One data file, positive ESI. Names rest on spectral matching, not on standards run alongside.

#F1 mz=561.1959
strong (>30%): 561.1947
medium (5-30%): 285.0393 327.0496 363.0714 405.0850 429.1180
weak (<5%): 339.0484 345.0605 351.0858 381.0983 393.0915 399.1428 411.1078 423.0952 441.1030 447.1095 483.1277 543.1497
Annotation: Ion C26H34NaO12+, likely [M+Na]+ of C26H34O12; structure open. Retention 3.6 min.
Peak formulas, by exact mass: 285.0393 C15H9O6+; 327.0496 C15H12NaO7+; 339.0484 C16H12NaO7+; 345.0605 C17H13O8+; 351.0858 C18H16NaO6+; 363.0714 C17H15O9+; 399.1428 C20H24NaO7+; 411.1078 C20H20NaO8+; 429.1180 C20H22NaO9+; 561.1947 C26H34NaO12+ (precursor)

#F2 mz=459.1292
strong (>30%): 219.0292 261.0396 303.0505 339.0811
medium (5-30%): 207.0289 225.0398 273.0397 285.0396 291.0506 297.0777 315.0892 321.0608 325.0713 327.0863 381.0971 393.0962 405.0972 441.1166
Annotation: The ion is C23H23O10+. Retention 3.7 min.
Peak formulas, by exact mass: 207.0289 C10H7O5+; 219.0292 C11H7O5+; 225.0398 C10H9O6+; 261.0396 C13H9O6+; 273.0397 C14H9O6+; 285.0396 C15H9O6+; 291.0506 C14H11O7+; 297.0777 C17H13O5+; 303.0505 C15H11O7+; 321.0608 C15H13O8+; 325.0713 C18H13O6+; 327.0863 C18H15O6+; 381.0971 C21H17O7+ (C2H6O3 lost); 405.0972 C23H17O7+ (3 H2O lost)

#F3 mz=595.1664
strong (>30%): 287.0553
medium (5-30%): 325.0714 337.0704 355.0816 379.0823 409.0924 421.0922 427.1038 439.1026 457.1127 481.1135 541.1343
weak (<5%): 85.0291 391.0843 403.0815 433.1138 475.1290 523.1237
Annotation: [M+H]+ of C27H30O15. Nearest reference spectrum Vicenin 2, O=c1cc(-c2ccc(O)cc2)oc2c(C3OC(CO)C(O)C(O)C3O)c(O)c(C3OC(CO)C(O)C(O)C3O)c(O)c12; the fit is partial, so an isomer is as likely. Retention 3.8 min.
Peak formulas, by exact mass: 85.0291 C4H5O2+; 287.0553 C15H11O6+; 325.0714 C18H13O6+; 337.0704 C19H13O6+; 355.0816 C19H15O7+; 427.1038 C22H19O9+; 457.1127 C23H21O10+; 481.1135 C25H21O10+; 523.1237 C27H23O11+ (H8O4 lost); 541.1343 C27H25O12+ (3 H2O lost)

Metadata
Sample origin: Eryngium yuccifolium
Instrument: Orbitrap Fusion
Study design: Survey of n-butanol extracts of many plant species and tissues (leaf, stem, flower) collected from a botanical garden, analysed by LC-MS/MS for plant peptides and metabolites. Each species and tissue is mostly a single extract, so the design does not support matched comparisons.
Setting: botanical garden, adult live plants
Material: leaf
Data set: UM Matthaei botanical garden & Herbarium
Keywords: Plant peptides
Accession: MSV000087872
